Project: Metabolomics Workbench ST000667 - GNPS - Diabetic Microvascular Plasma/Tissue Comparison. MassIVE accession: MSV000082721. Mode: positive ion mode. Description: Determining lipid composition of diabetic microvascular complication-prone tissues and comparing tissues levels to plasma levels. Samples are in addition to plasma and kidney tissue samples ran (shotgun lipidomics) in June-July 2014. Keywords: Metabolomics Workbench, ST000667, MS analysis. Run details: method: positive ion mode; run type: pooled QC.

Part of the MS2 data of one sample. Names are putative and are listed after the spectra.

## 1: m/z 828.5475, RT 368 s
> 30 %: [828.5471 [C46H80NNaO8P+ precursor]]
5–30 %: [645.4814, 769.4734 [C43H71NaO8P+ (loss of C3H9N)]]
≤ 5 %: [146.9816, 623.4995, 806.5608, 825.8900]
## 2: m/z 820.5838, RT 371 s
> 30 %: [820.5800 [C47H83NO8P+ precursor]]
5–30 %: [184.0743 [C5H15NO4P+], 637.4606 [C37H66O6P+], 761.4481, 762.5782 [C45H81NO6P+ (loss of C2H2O2)]]
≤ 5 %: [185.0769, 198.0900, 338.3050 [C21H40NO2+], 385.2734, 493.3912, 521.3503, 631.5454, 631.5745, 758.5656, 759.5671 [C46H80O6P+ (loss of CH3NO2)], 760.5768, 761.5676 [C45H80NO6P+•], 776.5123, 782.5841, 783.5757, 790.5800, 817.9252]
## 3: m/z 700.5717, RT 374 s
> 30 %: [264.2680 [C18H34N+], 520.5069 [C34H66NO2+], 682.5597 [C40H76NO7+ (loss of H2O)], 700.5675 [C40H78NO8+ precursor]]
5–30 %: [312.2599, 502.4962 [C34H64NO+], 538.5198 [C34H68NO3+], 683.4720]
≤ 5 %: [252.2725, 282.2785 [C18H36NO+], 311.2582, 313.2643, 389.2709, 390.2655, 490.4952, 504.5101, 559.5012]
## 4: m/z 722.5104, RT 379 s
> 30 %: [359.2578 [C23H35O3+], 364.2607, 722.5101 [C41H73NO7P+ precursor]]
5–30 %: [581.4901]
≤ 5 %: [201.1632, 266.2842 [C18H36N+], 279.2664 [C19H35O+], 438.2969, 482.2667 [C25H41NO6P+], 704.4947]
## 5: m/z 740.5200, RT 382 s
> 30 %: [599.4990 [C39H67O4+]]
5–30 %: [313.2729 [C19H37O3+], 740.5169 [C41H75NO8P+ precursor]]
≤ 5 %: [203.1787, 330.2784]
## 6: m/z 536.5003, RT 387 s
> 30 %: [262.2519 [C18H32N+], 518.4901 [C34H64NO2+ (loss of H2O)]]
5–30 %: [250.2546, 280.2628 [C18H34NO+], 536.4987 [C34H66NO3+ precursor]]
≤ 5 %: [281.0412, 299.0691, 488.4850, 500.4786]
## 7: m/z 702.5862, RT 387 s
> 30 %: [522.5219 [C34H68NO2+], 540.5335 [C34H70NO3+], 702.5844 [C40H80NO8+ precursor]]
5–30 %: [284.2971, 355.0695]
≤ 5 %: [266.2867, 302.3048, 341.0164, 371.0995, 419.2537, 429.0793, 445.1197, 504.5058]
## 8: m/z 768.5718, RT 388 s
> 30 %: [579.5317 [C37H71O4+]]
5–30 %: [627.5233, 751.5444 [C40H80O10P+ (loss of NH3)]]
≤ 5 %: [625.5137, 626.5200]
## 9: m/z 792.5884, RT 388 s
> 30 %: [184.0736 [C5H15NO4P+], 792.5849 [C46H83NO7P+ precursor]]
5–30 %: [607.5556, 790.0448]
≤ 5 %: [86.0984, 125.0006 [C2H6O4P+], 184.8504, 184.8655, 184.9630, 185.0688, 185.1686, 482.3610, 605.5483 [C39H73O4+], 606.5519, 609.5214, 651.5248, 734.5678]
## 10: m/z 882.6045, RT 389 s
> 30 %: [605.5484 [C39H73O4+]]
5–30 %: [792.5867, 865.5836 [C45H86O13P+ (loss of NH3)]]
≤ 5 %: [697.5095]
## 11: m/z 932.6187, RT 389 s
> 30 %: [655.5570]
5–30 %: [792.5827, 872.4573, 915.5944 [C49H88O13P+ (loss of NH3)], 932.6268 [C49H91NO13P+ precursor]]
≤ 5 %: [534.9664, 560.5385, 590.5442, 759.0804, 914.6630, 915.5783, 915.6321]
## 12: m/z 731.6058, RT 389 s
> 30 %: [184.0734 [C5H15NO4P+], 731.6011 [C41H84N2O6P+ precursor]]
5–30 %: [125.0003 [C2H6O4P+], 713.5920 [C41H82N2O5P+ (loss of H2O)], 729.2538]
≤ 5 %: [86.0979, 184.9620]
## 13: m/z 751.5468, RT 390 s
> 30 %: [579.5345 [C37H71O4+]]
5–30 %: [184.0735 [C9H12O4+•], 601.5179 [C39H69O4+], 610.5226]
≤ 5 %: [185.0750, 327.2864, 373.1015, 734.5472]
## 14: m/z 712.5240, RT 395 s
> 30 %: [325.2726 [C20H37O3+], 712.5256 [C40H75NO7P+ precursor]]
5–30 %: [337.2745 [C21H37O3+], 339.2920 [C24H37N+•], 369.0899, 376.2668, 388.2602 [C20H39NO4P+], 535.1288, 571.5068 [C38H67O3+]]
≤ 5 %: [121.1047, 161.1004, 239.0538, 251.2333, 281.0513, 285.2691, 290.2871, 295.0653, 323.2573 [C20H35O3+], 374.2476, 390.2789, 448.2847 [C22H43NO6P+], 535.1100]
## 15: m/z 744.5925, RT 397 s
> 30 %: [546.5227 [C36H68NO2+], 564.5334 [C36H70NO3+], 726.5852, 744.5886]
5–30 %: [184.0734, 252.2687 [C17H34N+], 264.2687 [C18H34N+], 534.5220 [C35H68NO2+], 548.5371 [C36H70NO2+], 582.5422]
≤ 5 %: [282.2788 [C18H36NO+], 300.2891 [C18H38NO2+], 603.5230]
## 16: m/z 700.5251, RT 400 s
> 30 %: [311.2570 [C19H35O3+], 390.2748 [C20H41NO4P+], 700.5234 [C39H75NO7P+ precursor]]
5–30 %: [339.2877 [C21H39O3+], 559.5038]
≤ 5 %: [237.2208, 292.2991 [C20H38N+], 305.2812, 362.2450, 434.2636 [C21H41NO6P+], 682.5059]
## 17: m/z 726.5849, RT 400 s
> 30 %: [726.5788 [C42H80NO8+ precursor]]
5–30 %: [264.2677 [C18H34N+], 361.2742 [C23H37O3+], 362.2765, 363.2806, 364.2572, 365.2634, 366.2658, 546.5229 [C36H68NO2+], 564.5373 [C36H70NO3+], 585.5143]
≤ 5 %: [252.2699 [C17H34N+], 267.2822, 280.2740, 300.2917, 484.2823, 485.2865, 486.2855, 534.5267 [C35H68NO2+], 548.5408 [C36H70NO2+], 564.5120 [C39H66NO+], 708.5114]
## 18: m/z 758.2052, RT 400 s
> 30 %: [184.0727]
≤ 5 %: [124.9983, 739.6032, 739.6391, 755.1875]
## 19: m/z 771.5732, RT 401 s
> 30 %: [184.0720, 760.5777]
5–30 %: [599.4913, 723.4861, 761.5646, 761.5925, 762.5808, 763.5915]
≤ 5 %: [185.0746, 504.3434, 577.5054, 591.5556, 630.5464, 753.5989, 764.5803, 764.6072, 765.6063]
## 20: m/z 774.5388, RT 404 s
> 30 %: [385.2733, 390.2757 [C20H41NO4P+], 774.5392 [C45H77NO7P+ precursor]]
5–30 %: [508.2793 [C27H43NO6P+], 633.5217]
≤ 5 %: [292.2994, 756.5285]
## 21: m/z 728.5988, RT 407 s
> 30 %: [264.2685 [C18H34N+], 548.5381 [C36H70NO2+], 710.5892 [C42H80NO7+ (loss of H2O)]]
5–30 %: [252.2682 [C17H34N+], 282.2790 [C18H36NO+], 530.5282 [C36H68NO+], 566.5493 [C36H72NO3+], 728.5986 [C42H82NO8+ precursor]]
≤ 5 %: [518.5261, 532.5435 [C36H70NO+], 587.5295]
## 22: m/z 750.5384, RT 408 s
> 30 %: [361.2732 [C23H37O3+], 390.2762 [C20H41NO4P+], 609.5220, 750.5392 [C43H77NO7P+ precursor]]
5–30 %: [203.1792 [C15H23+], 292.3002 [C20H38N+], 364.2605 [C18H39NO4P+], 387.2891 [C25H39O3+], 484.2815 [C25H43NO6P+], 732.5268]
≤ 5 %: [119.0857, 133.1013, 269.2263 [C20H29+], 305.2833, 330.2790, 464.3117, 748.1320]
## 23: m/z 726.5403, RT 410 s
> 30 %: [337.2734 [C21H37O3+], 339.2879 [C21H39O3+], 388.2597 [C20H39NO4P+], 585.5212 [C39H69O3+], 726.5373 [C41H77NO7P+ precursor]]
5–30 %: [390.2753 [C20H41NO4P+], 462.2963 [C23H45NO6P+], 708.5302 [C41H75NO6P+ (loss of H2O)]]
≤ 5 %: [121.1013, 135.1166, 247.2415, 265.2516 [C18H33O+], 290.2833 [C20H36N+], 303.2686, 308.2946 [C20H38NO+], 460.2821, 724.2069]
## 24: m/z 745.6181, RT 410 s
> 30 %: [184.0727 [C5H15NO4P+], 745.6189 [C42H86N2O6P+ precursor]]
5–30 %: [264.2680 [C18H34N+], 548.5368 [C36H70NO2+], 604.5338, 710.5881 [C42H81NO5P+ (loss of H2O + NH3)], 728.5990 [C42H83NO6P+ (loss of NH3)]]
≤ 5 %: [124.9989, 339.2885, 530.5276 [C36H68NO+], 566.5432, 727.6067 [C42H84N2O5P+ (loss of H2O)]]
## 25: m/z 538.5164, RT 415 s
> 30 %: [264.2682 [C18H34N+], 520.5074 [C34H66NO2+ (loss of H2O)]]
5–30 %: [252.2678 [C17H34N+], 282.2787 [C18H36NO+], 283.0490, 502.4958 [C34H64NO+ (loss of 2 H2O)], 505.1057, 538.5186 [C34H68NO3+ precursor]]
≤ 5 %: [281.0502, 282.0503, 417.0370, 490.4962 [C33H64NO+ (loss of CH4O2)], 521.1344]

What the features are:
1 (828.5475): Likely formula C46H80NO8P ([M+Na]+, ion C46H80NNaO8P+). Likely class: Glycerophospholipids.
2 (820.5838): The ion is best explained as C47H83NO8P+.
3 (700.5717): HexCer 18:1;O2/16:0, C40H77NO8, [M+H]+; hexosylceramide by its class-specific fragments.
4 (722.5104): Likely formula C41H72NO7P ([M+H]+, ion C41H73NO7P+). Likely class: Glycerophospholipids.
5 (740.5200): Lipid: PE 36:4 (C41H74NO8P, [M+H]+).
6 (536.5003): Likely formula C34H65NO3 ([M+H]+, ion C34H66NO3+).
7 (702.5862): Level 3: C40H79NO8 | [M+H]+ | HexCer 34:0;O2 or isomer. Sum composition; the individual chains are not resolved.
8 (768.5718): PG 34:0, C40H79O10P, [M+NH4]+; phosphatidylglycerol (or its isomer BMP) by its class-specific fragments.
9 (792.5884): [M+H]+ of PC O-38:6, C46H82NO7P (rule-based lipid annotation).
10 (882.6045): PI 36:1, C45H85O13P, [M+NH4]+; phosphatidylinositol by its class-specific fragments.
11 (932.6187): Likely formula C49H87O13P ([M+NH4]+, ion C49H91NO13P+).
12 (731.6058): Fragments are those of a sphingomyelin. Mass fits SM 36:1;O2, C41H83N2O6P, as [M+H]+. Sum composition; the individual chains are not resolved.
13 (751.5468): Ion formula C40H80O10P+; adduct and structure open.
14 (712.5240): Likely formula C40H74NO7P ([M+H]+, ion C40H75NO7P+).
15 (744.5925): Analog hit: HexCer 35:1;O2 | [M+H]+ | delta +30.0106 | +CH2O. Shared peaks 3, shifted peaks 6. Ion C42H82NO9+, neutral C42H81NO9. The scaffold is a hypothesis.
16 (700.5251): Likely formula C39H74NO7P ([M+H]+, ion C39H75NO7P+).
17 (726.5849): Level 3: HexCer 18:1;O2/18:1 | C42H79NO8 | [M+H]+. Possibly an in-source product of 15.
18 (758.2052): Unknown.
19 (771.5732): Not annotated.
20 (774.5388): Likely formula C45H76NO7P ([M+H]+, ion C45H77NO7P+). Likely class: Glycerophospholipids.
21 (728.5988): Lipid: HexCer 18:1;O2/18:0 (C42H81NO8, [M+H]+).
22 (750.5384): Likely formula C43H76NO7P ([M+H]+, ion C43H77NO7P+). Likely class: Glycerophospholipids.
23 (726.5403): Likely formula C41H76NO7P ([M+H]+, ion C41H77NO7P+).
24 (745.6181): SM 37:1;O2, C42H85N2O6P, [M+H]+; sphingomyelin by its class-specific fragments.
25 (538.5164): ceramide; Cer 18:1;O2/16:0; C34H67NO3; [M+H]+. Double-bond positions are not determined.
